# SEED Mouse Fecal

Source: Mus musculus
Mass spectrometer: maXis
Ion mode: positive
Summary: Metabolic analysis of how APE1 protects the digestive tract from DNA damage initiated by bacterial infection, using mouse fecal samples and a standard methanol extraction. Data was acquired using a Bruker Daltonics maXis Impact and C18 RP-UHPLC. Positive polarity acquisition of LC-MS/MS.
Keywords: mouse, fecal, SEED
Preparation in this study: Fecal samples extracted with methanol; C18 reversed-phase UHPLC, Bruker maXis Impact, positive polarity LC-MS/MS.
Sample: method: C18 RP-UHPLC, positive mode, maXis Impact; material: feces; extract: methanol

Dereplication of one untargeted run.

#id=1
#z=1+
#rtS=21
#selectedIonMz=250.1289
72.0822	0.063
83.0486	0.090 C5H7O+
84.0447	0.072 C4H6NO+
84.0810	0.377 C5H10N+
87.0326	0.112
97.0287	0.103 C5H5O2+
98.0614	0.072
98.0959	0.064 C6H12N+
100.0760	0.179 C5H10NO+
101.0606	0.229 C5H9O2+
110.0681	0.089
112.0754	0.117 C6H10NO+
114.0559	0.091 C5H8NO2+
114.0924	0.072 C6H12NO+
123.0922	0.194
124.0760	0.113 C7H10NO+
126.0915	0.110 C7H12NO+
130.0863	0.094 C6H12NO2+
131.0576	0.164
132.0648	0.080 C5H10NO3+
136.0763	0.155 C8H10NO+
142.0862	0.306 C7H12NO2+
150.0919	0.183 C9H12NO+
154.0869	0.177 C8H12NO2+
166.0877	0.065 C9H12NO2+
168.1022	0.393 C9H14NO2+
172.0981	0.069 C8H14NO3+
178.0863	0.239 C10H12NO2+
186.1130	1.000 C9H16NO3+
187.1144	0.098
196.0967	0.483 C10H14NO3+
207.1494	0.233
214.1078	0.427 C10H16NO4+
230.1387	0.069
232.1181	0.990 C10H18NO5+
233.1211	0.094
Annotation: C10H20NO6+; most likely C10H19NO6 as [M+H]+. No structure assigned.
Structure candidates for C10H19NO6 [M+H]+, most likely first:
- CC(C)C(NCC1(O)OCC(O)C1O)C(=O)O (in silico): 0.12
- CC(C)C(NCC(=O)C(O)C(O)CO)C(=O)O: 0.08
- other: 0.80

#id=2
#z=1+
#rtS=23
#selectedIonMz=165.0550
65.0396	0.054 C5H5+
67.0536	0.022
77.0392	0.368 C6H5+
80.0507	0.024
81.0362	0.033
81.0698	0.022
91.0544	0.443 C7H7+
93.0741	0.022
94.0414	0.039
95.0499	1.000 C6H7O+
96.0526	0.077
103.0557	0.049
105.0451	0.117
107.0519	0.037
109.0630	0.021
110.0347	0.034
110.0713	0.028
112.0875	0.026
117.0595	0.028
119.0495	0.321 C8H7O+
120.0556	0.040
121.0627	0.048
123.0437	0.402 C7H7O2+
124.0454	0.020
130.0663	0.051
132.0422	0.023
137.0582	0.020
149.0462	0.128
Annotation: The ion is C9H9O3+.

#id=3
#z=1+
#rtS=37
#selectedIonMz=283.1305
74.0600	0.257 C3H8NO+
81.0339	0.048 C5H5O+
84.0479	0.064
84.0814	0.236 C5H10N+
86.0960	0.049 C5H12N+
95.0481	0.077
102.0548	0.048 C4H8NO2+
103.0560	0.097
107.0498	0.052 C7H7O+
110.0723	0.121
115.0542	0.046 C9H7+
116.0703	0.056 C5H10NO2+
119.0487	0.086 C8H7O+
120.0500	0.055
120.0808	0.820 C8H10N+
121.0663	0.077
121.0838	0.092
123.0435	0.196 C7H7O2+
123.0811	0.059 C8H11O+
129.1032	0.174 C6H13N2O+
130.0858	0.099 C6H12NO2+
136.0758	1.000 C8H10NO+
147.0437	0.150 C9H7O2+
153.0449	0.085
156.0785	0.089
162.0552	0.143 C9H8NO2+
165.0545	0.547 C9H9O3+
176.0710	0.065 C10H10NO2+
179.1309	0.046
182.0821	0.197 C9H12NO3+
188.1133	0.065
193.1336	0.053 C11H17N2O+
223.0909	0.047
263.1397	0.048
Annotation: C13H19N2O5+; most likely C13H18N2O5 as [M+H]+. No structure assigned. Likely class: Carboxylic acids and derivatives.
Structure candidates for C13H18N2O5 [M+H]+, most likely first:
- Thr-Tyr, CC(O)C(N)C(=O)NC(Cc1ccc(O)cc1)C(=O)O: 0.47
- CC(OC(=O)C(N)Cc1ccc(O)cc1)C(N)C(=O)O: 0.03
- other: 0.50

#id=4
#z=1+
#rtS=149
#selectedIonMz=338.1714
72.0812	0.059 C4H10N+
74.0607	0.077 C3H8NO+
82.0664	0.057
84.0817	0.160 C5H10N+
86.0961	0.099 C5H12N+
100.0763	0.193 C5H10NO+
101.0728	0.100
107.0497	0.243 C7H7O+
110.0705	0.319
120.0811	0.495 C8H10N+
121.0811	0.098
123.0789	0.149 C6H9N3+•
127.0864	0.075 C6H11N2O+
129.1021	0.086 C6H13N2O+
130.0858	0.098 C6H12NO2+
136.0767	0.172 C8H10NO+
137.0590	0.090
145.0979	0.304 C6H13N2O2+
146.0622	0.074
146.1002	0.066
147.1114	0.101
149.0582	0.103 C7H7N3O+•
158.0930	0.063 C6H12N3O2+
162.0554	0.146 C9H8NO2+
166.0858	0.458 C9H12NO2+
169.1322	0.061
173.0915	0.076 C7H13N2O3+
175.1218	0.140
206.1174	1.000 C12H16NO2+
207.1239	0.208 C9H19O5+
209.1280	0.093 C11H17N2O2+
246.0057	0.150
264.0194	0.153
267.1284	0.064
282.0284	0.122
336.2282	0.204
Annotation: C16H24N3O5+; most likely C16H23N3O5 as [M+H]+. No structure assigned.

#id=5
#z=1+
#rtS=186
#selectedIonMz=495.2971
70.0658	0.024 C4H8N+
84.0813	0.041 C5H10N+
86.0989	0.020
98.0966	0.020 C6H12N+
100.0766	0.035 C5H10NO+
104.0526	0.019
110.0721	0.024 C5H8N3+
112.1128	0.111 C7H14N+
113.0732	0.020
120.0813	0.040 C8H10N+
129.1025	0.026 C6H13N2O+
129.1391	0.056 C7H17N2+
136.0749	0.069 C6H8N4+•
155.1183	0.121 C8H15N2O+
156.1186	0.021
166.0860	0.021 C9H12NO2+
169.1329	0.037 C9H17N2O+
187.1445	0.024 C9H19N2O2+
213.0904	0.042
225.0914	0.090 C15H13O2+
229.2017	0.047 C11H25N4O+
253.0860	0.053 C16H13O3+
271.0970	0.055
324.1585	0.036
350.1755	0.061 C22H24NO3+
368.1866	0.024 C22H26NO4+
421.2124	0.105 C25H29N2O4+
422.2177	0.031
452.2553	0.103 C26H34N3O4+
453.2591	0.034
466.2698	0.280 C27H36N3O4+
467.2745	0.092
468.2775	0.021
478.2706	0.138 C28H36N3O4+
479.2747	0.047
495.2961	1.000 C28H39N4O4+ (precursor)
Annotation: C28H39N4O4+; most likely C28H38N4O4 as [M+H]+. No structure assigned.
Structure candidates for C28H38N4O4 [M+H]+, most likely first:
- O=C1CC2NCCCNCCCCN(CCCN1)C(=O)CCc1ccc(O)c(c1)Oc1ccc2cc1 (in silico): 0.14
- O=C1CC2NCCCNCCCCN(CCCN1)C(=O)C(Cc1ccc(O)cc1)c1cc2ccc1O (in silico): 0.03
- other: 0.83

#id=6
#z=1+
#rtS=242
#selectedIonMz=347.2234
81.0700	0.135 C6H9+
95.0865	0.105 C7H11+
105.0700	0.251 C8H9+
109.1022	0.116 C8H13+
117.0723	0.101
119.0863	0.141 C9H11+
121.1007	0.123 C9H13+
123.0812	0.101 C8H11O+
131.0857	0.160 C10H11+
133.1028	0.179
134.1069	0.105
135.1165	0.123 C10H15+
143.0853	0.137 C11H11+
145.1018	0.346 C11H13+
147.1177	0.485 C11H15+
149.1307	0.103
157.1014	0.119 C12H13+
159.1177	0.441 C12H15+
160.1209	0.128
161.1323	0.202 C12H17+
163.1113	0.165 C11H15O+
171.1182	0.287 C13H15+
173.1326	0.199 C13H17+
197.1333	0.133 C15H17+
211.1492	0.099 C16H19+
213.1642	0.105 C16H21+
225.1647	0.102 C17H21+
239.1798	0.217 C18H23+
253.1961	1.000 C19H25+
254.2030	0.737 C19H26+•
255.2065	0.244
271.2072	0.488 C19H27O+
272.2121	0.137
273.1702	0.320
329.2108	0.318 C21H29O3+
345.1873	0.179
Annotation: The ion is C21H31O4+. Likely class: Steroids and steroid derivatives.

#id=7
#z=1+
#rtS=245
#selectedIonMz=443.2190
89.0392	0.013
117.0342	0.047 C8H5O+
120.0818	0.012
137.0601	0.051
145.0290	0.392 C9H5O2+
146.0320	0.047
149.0613	0.041
159.0913	0.011
177.0553	1.000 C10H9O3+
178.0589	0.124
179.0679	0.023
250.1447	0.158 C14H20NO3+
251.1483	0.020
267.1708	0.185 C14H23N2O3+
268.1750	0.039
441.2460	0.011
Annotation: Level 3: related to the [M+H]+ ion of Diferuloyl putrescine, COc1cc(C=CC(=O)NCCCCNC(=O)C=Cc2ccc(O)c(OC)c2)ccc1O, with +H2 (+2.0157 Da). 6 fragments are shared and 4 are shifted. That gives C24H30N2O6 ([M+H]+). Most simply two more hydrogens (a reduced form), position undetermined. The scaffold is a hypothesis.

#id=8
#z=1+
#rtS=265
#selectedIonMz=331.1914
105.0701	0.145 C8H9+
119.0863	0.164 C9H11+
121.1012	0.136 C9H13+
129.0707	0.192 C10H9+
131.0851	0.291 C10H11+
133.1036	0.169
143.0870	0.248
145.1008	0.206 C11H13+
149.0607	0.141 C9H9O2+
155.0869	0.155 C12H11+
157.1005	0.246
163.0786	0.135
169.1022	0.376 C13H13+
171.1164	0.161 C13H15+
173.0960	0.208 C12H13O+
175.1116	0.432 C12H15O+
181.1002	0.244
182.1067	0.136
183.1152	0.171
187.1131	0.260 C13H15O+
195.1182	0.312 C15H15+
197.0966	0.162 C14H13O+
199.1113	0.138 C14H15O+
209.1340	0.240 C16H17+
210.1400	0.153 C16H18+•
211.1118	1.000 C15H15O+
211.1492	0.294 C16H19+
212.1155	0.160
225.1248	0.213
229.1236	0.146 C15H17O2+
249.1623	0.203
251.1799	0.471 C19H23+
254.1662	0.190 C18H22O+•
267.1744	0.541 C19H23O+
269.1904	0.770 C19H25O+
285.1856	0.353 C19H25O2+
Annotation: The ion is C20H27O4+.
